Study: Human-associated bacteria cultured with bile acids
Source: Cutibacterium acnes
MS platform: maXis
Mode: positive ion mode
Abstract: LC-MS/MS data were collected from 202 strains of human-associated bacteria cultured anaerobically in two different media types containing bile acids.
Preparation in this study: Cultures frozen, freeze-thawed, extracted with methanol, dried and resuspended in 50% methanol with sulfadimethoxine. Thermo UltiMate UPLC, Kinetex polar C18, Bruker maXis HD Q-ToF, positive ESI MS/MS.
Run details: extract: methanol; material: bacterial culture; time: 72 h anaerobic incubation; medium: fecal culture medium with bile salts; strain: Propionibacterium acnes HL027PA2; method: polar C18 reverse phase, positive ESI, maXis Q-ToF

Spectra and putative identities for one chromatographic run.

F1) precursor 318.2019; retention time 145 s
[81.069]=0.026, [84.046]=0.018, [84.081]=0.083 = C5H10N+, [86.096]=0.114 = C5H12N+, [87.055]=0.065 = C3H7N2O+,
[96.079]=0.015, [98.060]=0.018, [102.091]=0.201 = C5H12NO+, [110.069]=0.030, [113.072]=0.018,
[114.090]=0.167 = C6H12NO+, [116.071]=0.018, [120.081]=0.032, [123.116]=0.077 = C9H15+ loss of C5H13N3O5, [127.087]=0.046 = C6H11N2O+ loss of C8H17NO4,
[129.102]=0.058 = C6H13N2O+ loss of C8H15NO4, [130.067]=0.020, [132.077]=0.016, [136.072]=0.014, [141.099]=0.025,
[142.083]=0.019, [143.117]=0.033, [146.058]=0.026, [155.119]=0.018, [158.117]=0.017,
[159.112]=1.000 = C7H15N2O2+ loss of C7H13NO3, [160.117]=0.079, [164.073]=0.016, [187.107]=0.043 = C8H15N2O3+ loss of C6H13NO2, [188.070]=0.035,
[231.169]=0.022, [266.168]=0.019, [271.108]=0.016, [302.144]=0.021, [316.148]=0.015,
[316.211]=0.044
Assignment: Ion C14H28N3O5+, likely [M+H]+ of C14H27N3O5; structure open. Class: Carboxylic acids and derivatives.
Structure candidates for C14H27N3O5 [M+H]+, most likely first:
Ser-Val-Leu, CC(C)CC(NC(=O)C(NC(=O)C(N)CO)C(C)C)C(=O)O 13%
Ser-Val-Ile, CCC(C)C(NC(=O)C(NC(=O)C(N)CO)C(C)C)C(=O)O 7%
not listed 80%

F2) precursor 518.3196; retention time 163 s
[84.079]=0.088, [86.096]=0.542 = C5H12N+, [87.058]=0.080, [115.083]=0.052, [120.078]=0.078,
[125.106]=0.047 = C7H13N2+, [129.101]=0.057 = C6H13N2O+, [132.102]=0.207 = C6H14NO2+, [134.096]=0.092 = C9H12N+, [136.074]=0.063,
[140.035]=0.047 = C6H6NO3+, [159.088]=0.053, [159.112]=1.000 = C7H15N2O2+, [173.128]=0.151 = C8H17N2O2+, [187.107]=0.867 = C8H15N2O3+,
[187.140]=0.047, [188.111]=0.045, [201.123]=0.411 = C9H17N2O3+, [203.120]=0.054, [213.158]=0.060,
[219.134]=0.453 = C9H19N2O4+, [227.174]=0.063 = C12H23N2O2+, [229.105]=0.099, [232.101]=0.067, [260.129]=0.049 = C15H18NO3+,
[263.146]=0.080, [282.177]=0.056 = C9H24N5O5+, [292.123]=0.061 = C9H18N5O6+, [292.167]=0.047, [297.130]=0.074,
[297.191]=0.051, [300.191]=0.091 = C14H26N3O4+, [332.215]=0.054 = C15H30N3O5+ loss of C8H14N2O3, [341.158]=0.049 = C17H25O7+ loss of C6H19N5O, [369.213]=0.060,
[394.700]=0.062
Assignment: Ion C23H44N5O8+, likely [M+H]+ of C23H43N5O8; structure open.

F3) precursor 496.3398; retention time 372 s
[82.946]=0.035, [86.095]=0.139 = C5H12N+, [90.974]=0.020, [95.085]=0.026, [99.055]=0.020,
[104.106]=0.361 = C5H14NO+, [105.114]=0.029, [124.998]=0.082 = C2H6O4P+, [128.952]=0.023, [137.057]=0.023,
[151.995]=0.022, [158.962]=0.070, [168.932]=0.015, [184.074]=1.000, [185.076]=0.062,
[186.081]=0.020, [192.913]=0.026, [197.076]=0.025, [226.949]=0.061, [240.095]=0.024,
[244.854]=0.017, [253.055]=0.016, [258.108]=0.053 = C8H21NO6P+, [261.143]=0.022, [267.934]=0.029,
[289.162]=0.032, [313.274]=0.051 = C19H37O3+ loss of C5H14NO4P, [331.045]=0.022, [389.238]=0.029, [427.021]=0.027,
[428.124]=0.031, [436.241]=0.018, [437.262]=0.021, [438.263]=0.036, [478.333]=0.074,
[496.342]=0.085 = C24H51NO7P+ precursor
Assignment: Tentative: LPC 16:0 (C24H50NO7P, [M+H]+). Branching and the place of the chain on the backbone are not determined.

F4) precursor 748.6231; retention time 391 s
[98.985]=0.094, [119.936]=0.091, [128.952]=0.083, [140.063]=0.096, [147.116]=0.096 = C11H15+,
[158.963]=0.104, [184.073]=1.000 = C5H15NO4P+, [184.885]=0.079, [185.077]=0.079, [195.007]=0.085,
[200.951]=0.487, [226.951]=0.170, [242.943]=0.138, [270.893]=0.098, [278.841]=0.081,
[293.032]=0.068, [294.933]=0.070, [306.999]=0.081, [313.131]=0.068, [326.890]=0.125,
[339.196]=0.070, [343.226]=0.070, [348.025]=0.096, [370.279]=0.089, [370.889]=0.077,
[405.846]=0.068, [408.196]=0.077, [413.263]=0.074 = C19H42O7P+, [488.714]=0.068, [547.108]=0.077,
[577.127]=0.085, [607.568]=0.077 = C39H75O4+ loss of C3H12NO3P, [608.818]=0.140, [632.756]=0.113, [695.458]=0.094,
[745.739]=0.079
Assignment: ether phosphatidylcholine; PC O-34:0; C42H86NO7P; [M+H]+. Only the total of carbons and double bonds is known.
